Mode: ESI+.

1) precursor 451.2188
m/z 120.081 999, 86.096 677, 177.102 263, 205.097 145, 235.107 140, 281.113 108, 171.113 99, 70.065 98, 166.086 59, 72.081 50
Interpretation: Likely formula C21H30N4O7 ([M+H]+, ion C21H31N4O7+). Class: Polypeptides. RT = 3.1 min.
Assigned peaks: 281.113 C13H17N2O5+ | 235.107 C12H15N2O3+ | 205.097 C11H13N2O2+ | 177.102 C10H13N2O+ | 171.113 C8H15N2O2+ | 166.086 C9H12NO2+ | 120.081 C8H10N+ | 86.096 C5H12N+ | 72.081 C4H10N+ | 70.065 C4H8N+

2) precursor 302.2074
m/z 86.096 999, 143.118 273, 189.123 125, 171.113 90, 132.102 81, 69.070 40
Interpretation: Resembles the [M+H]+ spectrum of Leucylvaline (CC(C)CC(N)C(=O)NC(C(=O)O)C(C)C, m/z 231.1703); the precursor differs by +C3H5NO. That gives C14H27N3O4 ([M+H]+). The scaffold is a hypothesis. RT = 3.1 min.
Assigned peaks: 189.123 C8H17N2O3+ | 143.118 C7H15N2O+ | 132.102 C6H14NO2+ | 86.096 C5H12N+ | 69.070 C5H9+

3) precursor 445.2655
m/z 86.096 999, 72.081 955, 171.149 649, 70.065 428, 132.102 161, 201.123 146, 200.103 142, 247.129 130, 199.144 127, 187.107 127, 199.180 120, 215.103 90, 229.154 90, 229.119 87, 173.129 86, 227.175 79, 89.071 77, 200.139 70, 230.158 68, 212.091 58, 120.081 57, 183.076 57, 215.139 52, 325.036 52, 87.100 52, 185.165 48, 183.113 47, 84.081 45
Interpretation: Likely formula C20H36N4O7 ([M+H]+, ion C20H37N4O7+). RT = 3.2 min.
Candidates for C20H36N4O7 [M+H]+, with the chance of each: CCC(C)C(NC(=O)C(CC(=O)O)NC(=O)C(NC(=O)C(N)C(C)C)C(C)C)C(=O)O (in silico), p=9% | CCC(C)C(NC(=O)C(NC(=O)C(N)C(C)C)C(C)C)C(=O)NC(CC(=O)O)C(=O)O, p=6% | CC(C)CC(NC(=O)C(CC(=O)O)NC(=O)C(NC(=O)C(N)C(C)C)C(C)C)C(=O)O (in silico), p=5% | not listed, p=80%
Assigned peaks: 247.129 C10H19N2O5+ | 229.154 C11H21N2O3+ | 229.119 C10H17N2O4+ | 227.175 C12H23N2O2+ | 215.139 C10H19N2O3+ | 215.103 C9H15N2O4+ | 212.091 C10H14NO4+ | 201.123 C9H17N2O3+ | 200.139 C9H18N3O2+ | 200.103 C8H14N3O3+ | 199.180 C11H23N2O+ | 199.144 C10H19N2O2+ | 187.107 C8H15N2O3+ | 185.165 C10H21N2O+ | 183.113 C9H15N2O2+ | 183.076 C8H11N2O3+ | 173.129 C8H17N2O2+ | 171.149 C9H19N2O+ | 132.102 C6H14NO2+ | 120.081 C8H10N+ | 89.071 C3H9N2O+ | 86.096 C5H12N+ | 84.081 C5H10N+ | 72.081 C4H10N+ | 70.065 C4H8N+

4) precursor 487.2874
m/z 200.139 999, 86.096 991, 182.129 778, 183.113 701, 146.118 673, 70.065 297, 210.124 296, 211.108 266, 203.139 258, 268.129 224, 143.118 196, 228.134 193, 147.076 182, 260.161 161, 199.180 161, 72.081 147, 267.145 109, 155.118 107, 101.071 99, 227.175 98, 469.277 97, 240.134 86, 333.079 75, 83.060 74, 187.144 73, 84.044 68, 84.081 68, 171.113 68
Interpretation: Likely formula C21H38N6O7 ([M+H]+, ion C21H39N6O7+). Class: Polypeptides. RT = 3.2 min.
Assigned peaks: 469.277 C21H37N6O6+ | 268.129 C12H18N3O4+ | 267.145 C12H19N4O3+ | 260.161 C11H22N3O4+ | 240.134 C11H18N3O3+ | 228.134 C10H18N3O3+ | 227.175 C12H23N2O2+ | 211.108 C10H15N2O3+ | 210.124 C10H16N3O2+ | 203.139 C9H19N2O3+ | 200.139 C9H18N3O2+ | 199.180 C11H23N2O+ | 187.144 C9H19N2O2+ | 183.113 C9H15N2O2+ | 182.129 C9H16N3O+ | 171.113 C8H15N2O2+ | 155.118 C8H15N2O+ | 147.076 C5H11N2O3+ | 146.118 C7H16NO2+ | 143.118 C7H15N2O+ | 101.071 C4H9N2O+ | 86.096 C5H12N+ | 84.081 C5H10N+ | 84.044 C4H6NO+ | 83.060 C4H7N2+ | 72.081 C4H10N+ | 70.065 C4H8N+

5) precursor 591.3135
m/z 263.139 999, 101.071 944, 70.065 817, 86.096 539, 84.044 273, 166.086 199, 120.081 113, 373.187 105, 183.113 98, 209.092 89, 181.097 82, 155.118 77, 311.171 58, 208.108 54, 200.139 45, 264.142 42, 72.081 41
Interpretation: Likely formula C28H42N6O8 ([M+H]+, ion C28H43N6O8+). Class: Polypeptides. RT = 3.2 min.
Candidates for C28H42N6O8 [M+H]+, with the chance of each: CC(C)CC(N)C(=O)NC(CO)C(=O)NC(CCC(N)=O)C(=O)N1CCCC1C(=O)NC(Cc1ccccc1)C(=O)O (in silico), p=17% | not listed, p=83%
Assigned peaks: 263.139 C14H19N2O3+ | 209.092 C10H13N2O3+ | 208.108 C10H14N3O2+ | 200.139 C9H18N3O2+ | 183.113 C9H15N2O2+ | 181.097 C9H13N2O2+ | 166.086 C9H12NO2+ | 155.118 C8H15N2O+ | 120.081 C8H10N+ | 101.071 C4H9N2O+ | 86.096 C5H12N+ | 84.044 C4H6NO+ | 72.081 C4H10N+ | 70.065 C4H8N+

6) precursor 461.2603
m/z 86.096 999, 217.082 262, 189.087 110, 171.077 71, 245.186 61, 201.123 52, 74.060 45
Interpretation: The ion is C20H37N4O8+. Class: Polypeptides. RT = 3.2 min.
Assigned peaks: 245.186 C12H25N2O3+ | 217.082 C8H13N2O5+ | 201.123 C9H17N2O3+ | 189.087 C7H13N2O4+ | 171.077 C7H11N2O3+ | 86.096 C5H12N+ | 74.060 C3H8NO+

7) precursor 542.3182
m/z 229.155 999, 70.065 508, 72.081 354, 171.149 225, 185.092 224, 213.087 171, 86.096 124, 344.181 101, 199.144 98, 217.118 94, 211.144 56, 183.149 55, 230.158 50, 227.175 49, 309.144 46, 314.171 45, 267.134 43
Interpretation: Likely formula C25H43N5O8 ([M+H]+, ion C25H44N5O8+). RT = 3.3 min.
Assigned peaks: 344.181 C15H26N3O6+ | 314.171 C14H24N3O5+ | 309.144 C15H21N2O5+ | 267.134 C13H19N2O4+ | 229.155 C11H21N2O3+ | 227.175 C12H23N2O2+ | 217.118 C9H17N2O4+ | 213.087 C9H13N2O4+ | 211.144 C11H19N2O2+ | 199.144 C10H19N2O2+ | 185.092 C8H13N2O3+ | 183.149 C10H19N2O+ | 171.149 C9H19N2O+ | 86.096 C5H12N+ | 72.081 C4H10N+ | 70.065 C4H8N+

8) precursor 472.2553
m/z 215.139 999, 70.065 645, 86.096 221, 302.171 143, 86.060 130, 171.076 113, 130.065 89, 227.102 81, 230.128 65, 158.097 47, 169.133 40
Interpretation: Likely formula C24H33N5O5 ([M+H]+, ion C24H34N5O5+). Class: Polypeptides. RT = 3.3 min.
Candidates for C24H33N5O5 [M+H]+, with the chance of each: CC(NC(=O)C(N)Cc1c[nH]c2ccccc12)C(=O)N1CCCC1C(=O)NC(C(=O)O)C(C)C (in silico), p=15% | CC(N)C(=O)NC(Cc1c[nH]c2ccccc12)C(=O)N1CCCC1C(=O)NC(C(=O)O)C(C)C (in silico), p=3% | not listed, p=82%
Assigned peaks: 302.171 C13H24N3O5+ | 230.128 C13H16N3O+ | 227.102 C10H15N2O4+ | 215.139 C10H19N2O3+ | 171.076 C7H11N2O3+ | 169.133 C9H17N2O+ | 158.097 C11H12N+ | 130.065 C9H8N+ | 86.096 C5H12N+ | 86.060 C4H8NO+ | 70.065 C4H8N+

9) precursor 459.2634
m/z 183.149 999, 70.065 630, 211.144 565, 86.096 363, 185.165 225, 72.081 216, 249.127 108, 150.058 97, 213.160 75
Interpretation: Likely formula C21H38N4O5S ([M+H]+, ion C21H39N4O5S+). RT = 3.3 min.
Candidates for C21H38N4O5S [M+H]+, with the chance of each: CCC(C)C(NC(=O)C1CCCN1)C(=O)NC(C(=O)NC(CCSC)C(=O)O)C(C)C (in silico), p=7% | CSCCC(NC(=O)C(NC(=O)C(CC(C)C)NC(=O)C1CCCN1)C(C)C)C(=O)O (in silico), p=5% | not listed, p=88%
Assigned peaks: 213.160 C11H21N2O2+ | 211.144 C11H19N2O2+ | 185.165 C10H21N2O+ | 183.149 C10H19N2O+ | 150.058 C5H12NO2S+ | 86.096 C5H12N+ | 72.081 C4H10N+ | 70.065 C4H8N+

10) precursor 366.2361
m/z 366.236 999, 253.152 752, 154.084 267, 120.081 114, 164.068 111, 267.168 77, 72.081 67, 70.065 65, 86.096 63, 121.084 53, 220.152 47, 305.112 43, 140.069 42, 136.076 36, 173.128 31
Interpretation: Likely formula C17H33N3O4 ([M+Na]+, ion C17H33N3NaO4+). RT = 3.4 min.
Assigned peaks: 366.236 precursor | 267.168 C12H24N2NaO3+ | 253.152 C11H22N2NaO3+ | 173.128 C8H17N2O2+ | 164.068 C7H11NNaO2+ | 154.084 C6H13NNaO2+ | 140.069 C5H11NNaO2+ | 136.076 C8H10NO+ | 120.081 C8H10N+ | 86.096 C5H12N+ | 72.081 C4H10N+ | 70.065 C4H8N+

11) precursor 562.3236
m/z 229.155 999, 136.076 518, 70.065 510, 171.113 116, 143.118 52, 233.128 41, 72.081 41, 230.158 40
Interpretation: Likely formula C28H43N5O7 ([M+H]+, ion C28H44N5O7+). Class: Polypeptides. RT = 3.4 min.
Assigned peaks: 233.128 C13H17N2O2+ | 229.155 C11H21N2O3+ | 171.113 C8H15N2O2+ | 143.118 C7H15N2O+ | 136.076 C8H10NO+ | 72.081 C4H10N+ | 70.065 C4H8N+

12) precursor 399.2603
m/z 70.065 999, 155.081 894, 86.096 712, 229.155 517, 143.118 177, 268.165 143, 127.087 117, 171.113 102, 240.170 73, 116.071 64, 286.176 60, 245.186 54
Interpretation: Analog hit: diprotin A | CCC(C)C(N)C(=O)N1CCCC1C(=O)NC(C(=O)O)C(C)CC | [M+H]+ | delta +57.0215 | +C2H3NO. Ion C19H35N4O5+, neutral C19H34N4O5. The scaffold is a hypothesis. RT = 3.4 min.
Assigned peaks: 286.176 C13H24N3O4+ | 268.165 C13H22N3O3+ | 240.170 C12H22N3O2+ | 229.155 C11H21N2O3+ | 155.081 C7H11N2O2+ | 143.118 C7H15N2O+ | 127.087 C6H11N2O+ | 116.071 C5H10NO2+ | 86.096 C5H12N+ | 70.065 C4H8N+

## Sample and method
Species named by the depositors: Mammalia
Acquired on: Q Exactive
Run details: material: in vitro digested food; method: LC-MS/MS, Q Exactive, DDA; extract: 50% methanol
Project: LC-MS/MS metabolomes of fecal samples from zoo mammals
